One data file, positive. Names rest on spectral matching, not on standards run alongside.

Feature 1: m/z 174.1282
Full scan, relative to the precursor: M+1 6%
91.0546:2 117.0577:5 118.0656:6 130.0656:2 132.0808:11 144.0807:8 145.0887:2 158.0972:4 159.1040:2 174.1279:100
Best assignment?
Main product ions: 144.0807 C10H10N+, 132.0808 C9H10N+, 118.0656 C8H8N+. Neutral formula C12H15N ([M+H]+); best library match 2,2,4-Trimethyl-1,2-dihydroquinoline, SMILES CC1=CC(C)(C)Nc2ccccc21. Compound class: Organoheterocyclic compounds > Quinolines and derivatives. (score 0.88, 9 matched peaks). tR 2.9 min.

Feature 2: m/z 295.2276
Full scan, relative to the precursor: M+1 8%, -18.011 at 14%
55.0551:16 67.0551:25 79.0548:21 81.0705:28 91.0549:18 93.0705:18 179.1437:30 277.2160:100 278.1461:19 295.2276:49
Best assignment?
Ion C18H31O3+, likely [M+H]+ of C18H30O3; structure open. Estimated probability 0.90. tR 2.9 min.

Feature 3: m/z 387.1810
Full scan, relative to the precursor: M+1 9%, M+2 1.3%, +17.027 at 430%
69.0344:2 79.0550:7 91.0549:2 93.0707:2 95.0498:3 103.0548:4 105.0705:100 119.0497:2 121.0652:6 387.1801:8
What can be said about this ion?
The ion is C22H27O6+. Estimated probability 0.99. tR 3.0 min.

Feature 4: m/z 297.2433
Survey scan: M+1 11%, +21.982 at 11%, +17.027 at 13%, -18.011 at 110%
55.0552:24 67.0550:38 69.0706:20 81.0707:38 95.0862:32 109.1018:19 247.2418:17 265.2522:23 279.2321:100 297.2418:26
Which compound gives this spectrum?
The ion is C18H33O3+. Estimated probability 1.00. tR 3.0 min.

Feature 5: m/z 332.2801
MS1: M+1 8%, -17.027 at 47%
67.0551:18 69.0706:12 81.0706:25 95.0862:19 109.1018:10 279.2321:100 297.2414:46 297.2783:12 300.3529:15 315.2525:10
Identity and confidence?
Ion C18H38NO4+, likely [M+NH4]+ of C18H34O4; structure open. Likely class: Fatty Acyls. Estimated probability 0.94. tR 3.0 min.

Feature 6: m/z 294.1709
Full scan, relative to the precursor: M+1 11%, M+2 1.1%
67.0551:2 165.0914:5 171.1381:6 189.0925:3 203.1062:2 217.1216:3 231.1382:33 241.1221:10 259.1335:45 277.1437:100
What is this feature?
Ion C16H24NO4+, likely [M+NH4]+ of C16H20O4; structure open. Estimated probability 0.91. tR 3.0 min.
Possible structures for C16H20O4 [M+NH4]+ (probability): CC1=C(C)C(=O)C(CCC2(C)CCC(=O)O2)=C(C)C1=O 0.10; not listed 0.90

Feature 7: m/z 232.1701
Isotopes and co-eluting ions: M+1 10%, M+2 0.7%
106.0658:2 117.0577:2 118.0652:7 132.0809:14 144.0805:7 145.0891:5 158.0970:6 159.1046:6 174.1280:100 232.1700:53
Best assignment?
Ion C15H22NO+, likely [M+H]+ of C15H21NO; structure open. Estimated probability 0.89. tR 3.0 min.

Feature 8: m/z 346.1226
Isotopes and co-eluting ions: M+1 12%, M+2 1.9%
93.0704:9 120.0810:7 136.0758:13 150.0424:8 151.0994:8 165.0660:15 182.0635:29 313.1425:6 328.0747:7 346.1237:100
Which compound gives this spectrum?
The ion is C17H20N3O3S+. Likely class: Benzimidazoles. Estimated probability 1.00. tR 3.1 min.

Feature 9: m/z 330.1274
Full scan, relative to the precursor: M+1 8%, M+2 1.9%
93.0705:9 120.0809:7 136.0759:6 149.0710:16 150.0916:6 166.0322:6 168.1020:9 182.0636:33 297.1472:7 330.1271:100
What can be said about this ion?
C17H19N3O2S, seen as [M+H]+. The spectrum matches Ufiprazole, COc1ccc2[nH]c(SCc3ncc(C)c(OC)c3C)nc2c1 (MSI level 2). (Organoheterocyclic compounds > Benzimidazoles). tR 3.2 min.

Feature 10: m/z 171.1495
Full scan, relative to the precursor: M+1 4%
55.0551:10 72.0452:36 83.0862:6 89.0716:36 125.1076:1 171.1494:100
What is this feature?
Ion C9H19N2O+, likely [M+H]+ of C9H18N2O; structure open. Estimated probability 0.90. tR 3.2 min.
Possible structures for C9H18N2O [M+H]+ (probability): 3-Cyclohexyl-1,1-dimethylurea, CN(C)C(=O)NC1CCCCC1 0.28; not listed 0.72

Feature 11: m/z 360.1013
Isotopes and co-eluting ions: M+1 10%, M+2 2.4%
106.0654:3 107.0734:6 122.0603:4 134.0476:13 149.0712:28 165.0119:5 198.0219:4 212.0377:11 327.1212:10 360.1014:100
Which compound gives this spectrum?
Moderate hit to Omeprazole sulfide 5-carboxylic acid, C(=O)(O)c1cnc(CSc2nc3cc(OC)ccc3[nH]2)c(C)c1OC; C17H17N3O4S as [M+H]+. The formula is firmer than the structure. tR 3.3 min.

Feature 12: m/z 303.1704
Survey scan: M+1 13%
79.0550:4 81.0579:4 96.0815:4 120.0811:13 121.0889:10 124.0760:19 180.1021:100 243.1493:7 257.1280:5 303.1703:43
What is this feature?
Assigned ions: 180.1021 C10H14NO2+, 124.0760 C7H10NO+. The ion is C17H23N2O3+. Estimated probability 0.99. tR 3.3 min.

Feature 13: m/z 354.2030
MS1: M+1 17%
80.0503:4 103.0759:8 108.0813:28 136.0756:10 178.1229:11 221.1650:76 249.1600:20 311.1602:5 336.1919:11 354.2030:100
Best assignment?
Assigned ions: 336.1919 C17H26N3O4+, 249.1600 C14H21N2O2+, 221.1650 C13H21N2O+, 178.1229 C11H16NO+, 136.0756 C8H10NO+, 108.0813 C7H10N+. Tentative composition C17H28N3O5+. Estimated probability 0.73. tR 3.4 min.

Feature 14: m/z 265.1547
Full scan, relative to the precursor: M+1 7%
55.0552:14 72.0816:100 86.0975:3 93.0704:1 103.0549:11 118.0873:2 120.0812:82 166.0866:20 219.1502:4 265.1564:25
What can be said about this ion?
[M+H]+ of Valylphenylalanine (C14H20N2O3); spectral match. CC(C)C(N)C(=O)NC(Cc1ccccc1)C(=O)O. Class: Organic acids and derivatives / Carboxylic acids and derivatives. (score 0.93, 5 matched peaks). tR 3.5 min.

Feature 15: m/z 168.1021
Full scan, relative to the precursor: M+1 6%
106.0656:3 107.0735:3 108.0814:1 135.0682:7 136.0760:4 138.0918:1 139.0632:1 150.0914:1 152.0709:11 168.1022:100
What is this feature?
Ion C9H14NO2+, likely [M+H]+ of C9H13NO2; structure open. Estimated probability 0.76. tR 3.6 min.

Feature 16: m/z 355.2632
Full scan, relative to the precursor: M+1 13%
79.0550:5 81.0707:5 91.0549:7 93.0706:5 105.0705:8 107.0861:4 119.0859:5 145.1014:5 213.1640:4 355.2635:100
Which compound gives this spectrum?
The ion is C24H35O2+. Likely class: Steroids and steroid derivatives. Possibly formed in the source. Estimated probability 0.99. tR 3.6 min.

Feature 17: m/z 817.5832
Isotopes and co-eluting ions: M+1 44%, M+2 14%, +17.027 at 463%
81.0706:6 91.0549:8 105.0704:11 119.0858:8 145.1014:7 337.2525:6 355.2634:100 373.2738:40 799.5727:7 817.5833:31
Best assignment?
Fragments: 373.2738 C24H37O3+, 355.2634 C24H35O2+, 105.0704 C8H9+, 91.0549 C7H7+. The ion is C48H81O10+. Likely class: Steroids and steroid derivatives. Estimated probability 1.00. tR 3.6 min.

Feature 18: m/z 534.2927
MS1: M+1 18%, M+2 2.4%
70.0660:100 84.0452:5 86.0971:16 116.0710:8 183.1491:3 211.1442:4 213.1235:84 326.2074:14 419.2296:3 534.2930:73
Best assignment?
Ion C26H40N5O7+, likely [M+H]+ of C26H39N5O7; structure open. Estimated probability 0.95. tR 3.7 min.

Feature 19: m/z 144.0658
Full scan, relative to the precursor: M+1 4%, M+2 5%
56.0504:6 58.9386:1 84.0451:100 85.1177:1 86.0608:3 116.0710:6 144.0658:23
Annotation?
The ion is C6H10NO3+. Likely class: Carboxylic acids and derivatives. Estimated probability 1.00. tR 3.7 min.
Possible structures (probability): Methyl L-pyroglutamate, COC(=O)C1CCC(O)=N1 as [M+H]+ 0.37; Glutamic acid gamma methyl ester, COC(=O)CCC(N)C(=O)O as [M+H-H2O]+ 0.05; methyl glutamate, COC(=O)C(N)CCC(=O)O as [M+H-H2O]+ 0.04; not listed 0.54

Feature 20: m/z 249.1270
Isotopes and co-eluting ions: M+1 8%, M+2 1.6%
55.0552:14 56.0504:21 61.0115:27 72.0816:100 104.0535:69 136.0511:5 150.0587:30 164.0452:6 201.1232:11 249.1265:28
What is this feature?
[M+H]+ of C10H20N2O3S; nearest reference CSCCC(NC(=O)C(N)C(C)C)C(=O)O, or a close isomer. (Organic acids and derivatives / Carboxylic acids and derivatives). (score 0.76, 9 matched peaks). tR 3.8 min.

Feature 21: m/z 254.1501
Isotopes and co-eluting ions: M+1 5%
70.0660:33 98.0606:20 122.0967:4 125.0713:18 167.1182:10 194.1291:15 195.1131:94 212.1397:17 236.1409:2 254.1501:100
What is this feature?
Main product ions: 212.1397 C10H18N3O2+, 195.1131 C10H15N2O2+, 194.1291 C10H16N3O+, 125.0713 C6H9N2O+, 98.0606 C5H8NO+, 70.0660 C4H8N+. Ion C12H20N3O3+, likely [M+H]+ of C12H19N3O3; structure open. Likely class: Carboxylic acids and derivatives. Estimated probability 0.96. tR 3.8 min.
Possible structures for C12H19N3O3 [M+H]+ (probability): CC(=O)NCCCC1NC(=O)C2CCCN2C1=O (in silico) 0.22; not listed 0.78

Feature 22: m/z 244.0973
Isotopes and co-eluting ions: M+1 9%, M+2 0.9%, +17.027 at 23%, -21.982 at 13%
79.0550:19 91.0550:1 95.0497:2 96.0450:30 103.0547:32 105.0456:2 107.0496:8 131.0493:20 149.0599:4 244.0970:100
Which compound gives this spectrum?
The ion is C14H14NO3+. Estimated probability 0.94. tR 3.8 min.
Possible structures for C14H14NO3 [M]+ (probability): 2-(3-hydroxypyridin-1-ium-1-yl)-3-phenylpropanoate, O=C(O)C(Cc1ccccc1)[n+]1cccc(O)c1 0.30; not listed 0.70

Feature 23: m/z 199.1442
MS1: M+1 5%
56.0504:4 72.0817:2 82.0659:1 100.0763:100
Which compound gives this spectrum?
The ion is C10H19N2O2+. Estimated probability 0.99. tR 4.0 min.

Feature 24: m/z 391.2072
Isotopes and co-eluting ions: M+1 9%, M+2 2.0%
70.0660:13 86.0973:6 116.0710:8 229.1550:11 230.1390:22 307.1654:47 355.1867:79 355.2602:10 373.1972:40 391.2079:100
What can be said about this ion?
Fragments: 373.1972 C17H29N2O7+, 355.1867 C17H27N2O6+, 307.1654 C16H23N2O4+. Ion C17H31N2O8+, likely [M+H]+ of C17H30N2O8; structure open. Likely class: Carboxylic acids and derivatives. Estimated probability 0.95. tR 4.0 min.
Possible structures for C17H30N2O8 [M+H]+ (probability): CC(C)CC(NCC(=O)C(O)C(O)C(O)CO)C(=O)N1CCCC1C(=O)O (in silico) 0.15; not listed 0.85

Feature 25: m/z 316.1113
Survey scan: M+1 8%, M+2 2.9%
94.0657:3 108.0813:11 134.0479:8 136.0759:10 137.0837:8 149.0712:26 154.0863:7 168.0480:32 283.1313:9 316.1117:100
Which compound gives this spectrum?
C16H17N3O2S, seen as [M+H]+. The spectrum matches Omeprazole 4-desmethylthioether, COc1ccc2[nH]c(SCc3ncc(C)c(O)c3C)nc2c1 (MSI level 2). Belongs to Organoheterocyclic compounds / Benzimidazoles. tR 4.0 min.

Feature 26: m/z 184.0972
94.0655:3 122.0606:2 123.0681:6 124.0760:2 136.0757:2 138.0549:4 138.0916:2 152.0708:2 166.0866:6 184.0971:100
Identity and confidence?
Ion C9H14NO3+, likely [M+H]+ of C9H13NO3; structure open. Likely class: Pyridines and derivatives. Estimated probability 0.94. tR 4.1 min.
Possible structures for C9H13NO3 [M+H]+ (probability): COc1c(C)ncc(CO)c1CO 0.14; Ginkgotoxin, COCc1c(CO)cnc(C)c1O 0.06; not listed 0.80

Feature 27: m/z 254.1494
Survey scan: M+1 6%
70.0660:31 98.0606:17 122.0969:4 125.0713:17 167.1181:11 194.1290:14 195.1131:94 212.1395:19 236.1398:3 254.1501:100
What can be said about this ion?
Fragment formulas: 195.1131 C10H15N2O2+, 70.0660 C4H8N+. Ion C12H20N3O3+, likely [M+H]+ of C12H19N3O3; structure open. Likely class: Carboxylic acids and derivatives. Estimated probability 0.97. tR 4.1 min.
Possible structures for C12H19N3O3 [M+H]+ (probability): CC(=O)NCCCC1NC(=O)C2CCCN2C1=O (in silico) 0.22; not listed 0.78

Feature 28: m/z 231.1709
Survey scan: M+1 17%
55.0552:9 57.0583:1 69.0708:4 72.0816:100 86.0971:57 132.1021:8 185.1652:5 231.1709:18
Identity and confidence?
Peaks explained: 86.0971 C5H12N+, 72.0816 C4H10N+. Ion C11H23N2O3+, likely [M+H]+ of C11H22N2O3; structure open. Likely class: Carboxylic acids and derivatives. Estimated probability 1.00. tR 4.1 min.
Possible structures for C11H22N2O3 [M+H]+ (probability): Valylleucine, CC(C)CC(NC(=O)C(N)C(C)C)C(=O)O 0.08; ValylIsoleucine, CCC(C)C(NC(=O)C(N)C(C)C)C(=O)O 0.05; not listed 0.87

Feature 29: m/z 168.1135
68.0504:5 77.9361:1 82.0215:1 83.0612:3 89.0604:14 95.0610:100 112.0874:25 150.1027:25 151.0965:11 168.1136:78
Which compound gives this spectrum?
Ion C8H14N3O+, likely [M+H]+ of C8H13N3O; structure open. Likely class: Azoles. Estimated probability 0.94. tR 4.3 min.
Possible structures for C8H13N3O [M+H]+ (probability): N-[2-(1H-imidazol-5-yl)ethyl]propanamide, CCC(=O)NCCc1cnc[nH]1 (in silico) 0.09; CC(=O)N(C)CCc1c[nH]cn1 (in silico) 0.04; not listed 0.87

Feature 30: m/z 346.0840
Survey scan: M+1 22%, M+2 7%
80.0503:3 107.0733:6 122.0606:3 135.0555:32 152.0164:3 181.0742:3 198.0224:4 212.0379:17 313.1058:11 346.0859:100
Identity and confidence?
Ion C16H16N3O4S+, likely [M+H]+ of C16H15N3O4S; structure open. Likely class: Benzimidazoles. Estimated probability 0.99. tR 4.4 min.

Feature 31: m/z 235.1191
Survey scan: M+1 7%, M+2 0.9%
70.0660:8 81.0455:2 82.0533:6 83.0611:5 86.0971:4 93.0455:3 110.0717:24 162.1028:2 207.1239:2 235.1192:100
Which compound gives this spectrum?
Putatively Cyclo(his-pro) (C11H14N4O2, [M+H]+): O=C1NC(Cc2cnc[nH]2)C(=O)N2CCCC12. (Carboxylic acids and derivatives). tR 4.4 min.

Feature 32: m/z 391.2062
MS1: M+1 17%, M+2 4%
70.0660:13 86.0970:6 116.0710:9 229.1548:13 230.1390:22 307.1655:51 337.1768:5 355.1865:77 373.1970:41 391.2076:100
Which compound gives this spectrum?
Main product ions: 373.1970 C17H29N2O7+, 355.1865 C17H27N2O6+, 307.1655 C16H23N2O4+. Ion C17H31N2O8+, likely [M+H]+ of C17H30N2O8; structure open. Likely class: Carboxylic acids and derivatives. Estimated probability 0.96. tR 4.4 min.
Possible structures for C17H30N2O8 [M+H]+ (probability): CC(C)CC(NCC(=O)C(O)C(O)C(O)CO)C(=O)N1CCCC1C(=O)O (in silico) 0.15; not listed 0.85

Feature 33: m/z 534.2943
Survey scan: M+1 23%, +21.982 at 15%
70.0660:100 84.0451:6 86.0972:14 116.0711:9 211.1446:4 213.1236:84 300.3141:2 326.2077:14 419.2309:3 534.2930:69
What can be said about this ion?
Ion C26H40N5O7+, likely [M+H]+ of C26H39N5O7; structure open. Estimated probability 0.95. tR 4.4 min.

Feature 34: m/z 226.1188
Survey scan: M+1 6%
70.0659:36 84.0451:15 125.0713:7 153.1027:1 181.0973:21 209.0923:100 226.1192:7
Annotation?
Peaks explained: 209.0923 C10H13N2O3+, 181.0973 C9H13N2O2+, 125.0713 C6H9N2O+, 84.0451 C4H6NO+, 70.0659 C4H8N+. Ion C10H16N3O3+, likely [M+H]+ of C10H15N3O3; structure open. Likely class: Carboxylic acids and derivatives. Estimated probability 0.87. tR 4.6 min.
Possible structures for C10H15N3O3 [M+H]+ (probability): NC(=O)CCC1NC(=O)C2CCCN2C1=O (in silico) 0.20; NC(=O)C1CCC(=O)N2CCCC2C(=O)N1 0.04; NC(=O)C1CCCN1C(=O)C1CCC(=O)N1 0.03; not listed 0.73

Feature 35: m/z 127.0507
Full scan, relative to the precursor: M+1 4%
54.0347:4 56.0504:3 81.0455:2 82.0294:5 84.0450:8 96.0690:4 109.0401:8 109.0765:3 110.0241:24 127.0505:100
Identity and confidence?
Thymine, C5H6N2O2, [M+H]+, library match (level 2). SMILES Cc1cnc(O)nc1O Regioisomers cannot be ruled out by MS2. Belongs to Organoheterocyclic compounds / Diazines. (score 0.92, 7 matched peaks). tR 4.6 min.

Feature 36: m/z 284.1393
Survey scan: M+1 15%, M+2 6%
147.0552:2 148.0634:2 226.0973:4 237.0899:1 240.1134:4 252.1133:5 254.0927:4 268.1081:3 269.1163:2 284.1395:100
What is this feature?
Ion C16H18N3O2+, likely [M+H]+ of C16H17N3O2; structure open. Estimated probability 0.90. tR 4.6 min.
Possible structures for C16H17N3O2 [M+H]+ (probability): COc1c(C)cnc(Cc2nc3ccc(O)cc3[nH]2)c1C (in silico) 0.17; COc1ccc2nc(-n3cc(C)c(=O)c(C)c3C)[nH]c2c1 0.06; not listed 0.77

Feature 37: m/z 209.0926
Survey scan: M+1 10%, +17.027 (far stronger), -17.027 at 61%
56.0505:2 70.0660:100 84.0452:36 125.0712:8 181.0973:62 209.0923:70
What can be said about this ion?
Fragment formulas: 181.0973 C9H13N2O2+, 125.0712 C6H9N2O+, 84.0452 C4H6NO+, 70.0660 C4H8N+. The ion is C10H13N2O3+. Likely class: Carboxylic acids and derivatives. Estimated probability 1.00. tR 4.6 min.

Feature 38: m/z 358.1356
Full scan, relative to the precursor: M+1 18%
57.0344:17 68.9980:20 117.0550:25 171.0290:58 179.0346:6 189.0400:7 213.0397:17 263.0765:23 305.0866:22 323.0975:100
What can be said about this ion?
Ion C12H24NO11+, likely [M+NH4]+ of C12H20O11; structure open. Estimated probability 0.95. tR 4.7 min.
Possible structures for C12H20O11 [M+NH4]+ (probability): O=C(CC(O)(CC(=O)OCC(O)CO)C(=O)O)OCC(O)CO 0.31; O=C(O)CC(O)(CC(=O)OCC(O)CO)C(=O)OCC(O)CO 0.07; not listed 0.62

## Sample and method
Species: Homo sapiens
Mass spectrometer: Thermo Q Exactive HF hybrid Orbitrap
Sample: time: infancy; material: feces; clinical group: peanut allergic; allergic infant: Allergic infant; chromatography: HILIC; SeQuant ZIC-pHILIC (150 x 2.1 mm,5um)
Study: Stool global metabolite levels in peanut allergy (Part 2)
